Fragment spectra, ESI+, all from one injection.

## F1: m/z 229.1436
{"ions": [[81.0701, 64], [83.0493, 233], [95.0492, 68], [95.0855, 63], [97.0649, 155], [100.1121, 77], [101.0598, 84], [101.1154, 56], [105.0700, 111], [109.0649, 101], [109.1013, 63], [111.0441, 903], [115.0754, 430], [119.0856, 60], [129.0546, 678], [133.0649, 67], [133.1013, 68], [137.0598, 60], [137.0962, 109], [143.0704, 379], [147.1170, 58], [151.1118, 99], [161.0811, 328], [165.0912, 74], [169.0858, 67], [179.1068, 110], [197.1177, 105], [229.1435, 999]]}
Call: Ion formula C12H21O4+; adduct and structure open. Elutes at 419 s.
Possible structures for C12H20O4 [M+H]+ (probability): C=CCCCOC(=O)CCCCCC(=O)O (in silico), p=0.06 | 1,7-dioxacyclotetradecane-8,14-dione, O=C1CCCCCC(=O)OCCCCCO1, p=0.04 | not listed, p=0.90
Peaks: 81.0701 C6H9+ | 83.0493 C5H7O+ | 95.0492 C6H7O+ | 95.0855 C7H11+ | 97.0649 C6H9O+ | 101.0598 C5H9O2+ | 105.0700 C8H9+ | 109.0649 C7H9O+ | 109.1013 C8H13+ | 111.0441 C6H7O2+ | 115.0754 C6H11O2+ | 119.0856 C9H11+ | 129.0546 C6H9O3+ | 133.0649 C9H9O+ loss of C3H12O3 | 133.1013 C10H13+ loss of C2H8O4 | 137.0962 C9H13O+ loss of C3H8O3 | 143.0704 C7H11O3+ loss of C5H10O | 147.1170 C11H15+ loss of CH6O4 | 151.1118 C10H15O+ loss of C2H6O3 | 161.0811 C7H13O4+ loss of C5H8 | 165.0912 C10H13O2+ loss of C2H8O2 | 169.0858 C9H13O3+ loss of C3H8O | 179.1068 C11H15O2+ loss of CH6O2 | 197.1177 C11H17O3+ loss of CH4O | 229.1435 precursor

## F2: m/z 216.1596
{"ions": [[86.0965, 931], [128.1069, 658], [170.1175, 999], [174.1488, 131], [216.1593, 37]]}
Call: Best structure, with high confidence: Ethyl 3-(N-butylacetamido)propionate, CCCCN(CCC(=O)OCC)C(C)=O (C11H21NO3, [M+H]+). Elutes at 421 s.
Possible structures for C11H21NO3 [M+H]+ (probability): Ethyl 3-(N-butylacetamido)propionate, CCCCN(CCC(=O)OCC)C(C)=O, p=0.96 | not listed, p=0.04
Peaks: 86.0965 C5H12N+ | 128.1069 C7H14NO+ loss of C4H8O2 | 170.1175 C9H16NO2+ loss of C2H6O | 174.1488 C9H20NO2+ loss of C2H2O | 216.1593 precursor

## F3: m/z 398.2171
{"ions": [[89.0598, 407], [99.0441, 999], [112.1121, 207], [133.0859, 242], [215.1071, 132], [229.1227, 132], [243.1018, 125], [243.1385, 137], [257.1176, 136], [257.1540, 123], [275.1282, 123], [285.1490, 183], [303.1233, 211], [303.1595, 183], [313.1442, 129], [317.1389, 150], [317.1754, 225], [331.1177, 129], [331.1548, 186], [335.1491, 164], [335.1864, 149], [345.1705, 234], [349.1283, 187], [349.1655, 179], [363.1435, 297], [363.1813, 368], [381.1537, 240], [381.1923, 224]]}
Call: Ion formula C20H32NO7+; adduct and structure open. Elutes at 423 s.
Peaks: 89.0598 C4H9O2+ | 99.0441 C5H7O2+ | 133.0859 C6H13O3+ | 215.1071 C14H15O2+ | 257.1540 C17H21O2+ | 285.1490 C18H21O3+ | 303.1233 C17H19O5+ loss of C3H13NO2 | 303.1595 C18H23O4+ loss of C2H9NO3 | 313.1442 C19H21O4+ loss of CH11NO3 | 317.1389 C18H21O5+ loss of C2H11NO2 | 317.1754 C19H25O4+ loss of CH7NO3 | 331.1548 C19H23O5+ loss of CH9NO2 | 335.1491 C18H23O6+ loss of C2H9NO | 335.1864 C19H27O5+ loss of CH5NO2 | 345.1705 C20H25O5+ loss of 2 H2O + NH3 | 349.1655 C19H25O6+ loss of CH7NO | 363.1813 C20H27O6+ loss of H2O + NH3 | 381.1923 C20H29O7+ loss of NH3

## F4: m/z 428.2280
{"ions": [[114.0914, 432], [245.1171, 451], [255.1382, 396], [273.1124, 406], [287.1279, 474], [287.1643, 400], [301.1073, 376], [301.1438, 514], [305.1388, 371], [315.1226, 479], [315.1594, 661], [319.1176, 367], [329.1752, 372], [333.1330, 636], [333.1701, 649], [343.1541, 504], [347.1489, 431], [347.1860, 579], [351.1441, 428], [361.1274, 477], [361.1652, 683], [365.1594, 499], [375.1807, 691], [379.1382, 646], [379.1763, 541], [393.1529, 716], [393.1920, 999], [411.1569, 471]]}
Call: Ion formula C21H34NO8+; adduct and structure open. Elutes at 425 s.
Peaks: 287.1643 C18H23O3+ | 301.1438 C18H21O4+ | 315.1226 C18H19O5+ | 315.1594 C19H23O4+ | 329.1752 C20H25O4+ loss of CH9NO4 | 333.1330 C18H21O6+ loss of C3H13NO2 | 333.1701 C19H25O5+ loss of C2H9NO3 | 343.1541 C20H23O5+ loss of CH11NO3 | 347.1489 C19H23O6+ loss of C2H11NO2 | 347.1860 C20H27O5+ loss of CH7NO3 | 351.1441 C18H23O7+ loss of C3H11NO | 361.1652 C20H25O6+ loss of CH9NO2 | 365.1594 C19H25O7+ loss of C2H9NO | 375.1807 C21H27O6+ loss of 2 H2O + NH3 | 379.1763 C20H27O7+ loss of CH7NO | 393.1920 C21H29O7+ loss of H2O + NH3

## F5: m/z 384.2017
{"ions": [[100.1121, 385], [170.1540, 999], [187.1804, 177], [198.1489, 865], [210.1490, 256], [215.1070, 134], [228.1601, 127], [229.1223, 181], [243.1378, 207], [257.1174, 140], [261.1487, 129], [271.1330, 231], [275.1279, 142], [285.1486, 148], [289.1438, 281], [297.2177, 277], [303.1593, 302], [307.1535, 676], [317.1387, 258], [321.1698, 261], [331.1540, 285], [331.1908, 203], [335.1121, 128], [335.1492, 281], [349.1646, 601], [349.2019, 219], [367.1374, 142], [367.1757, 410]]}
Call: Ion formula C19H30NO7+; adduct and structure open. Elutes at 427 s.
Peaks: 170.1540 C10H20NO+ | 198.1489 C11H20NO2+ | 210.1490 C12H20NO2+ | 228.1601 C12H22NO3+ | 243.1378 C16H19O2+ | 257.1174 C16H17O3+ | 261.1487 C16H21O3+ | 271.1330 C17H19O3+ | 275.1279 C16H19O4+ | 285.1486 C18H21O3+ loss of CH9NO4 | 289.1438 C17H21O4+ loss of C2H9NO3 | 303.1593 C18H23O4+ loss of CH7NO3 | 307.1535 C17H23O5+ loss of C2H7NO2 | 317.1387 C18H21O5+ loss of CH9NO2 | 321.1698 C18H25O5+ loss of CH5NO2 | 331.1540 C19H23O5+ loss of 2 H2O + NH3 | 335.1492 C18H23O6+ loss of CH7NO | 349.1646 C19H25O6+ loss of H2O + NH3 | 367.1757 C19H27O7+ loss of NH3

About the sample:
Source given for the study: environmental samples
Instrument: Q Exactive
Study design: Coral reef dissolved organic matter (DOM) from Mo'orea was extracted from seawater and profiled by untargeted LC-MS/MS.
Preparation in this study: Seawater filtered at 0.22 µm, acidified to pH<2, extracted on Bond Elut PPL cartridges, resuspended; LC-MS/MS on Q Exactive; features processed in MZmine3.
Material: seawater DOM (PPL extract)
Method: Q Exactive LC-MS/MS, PPL extract
Setting: coral reef, Mo'orea
Study: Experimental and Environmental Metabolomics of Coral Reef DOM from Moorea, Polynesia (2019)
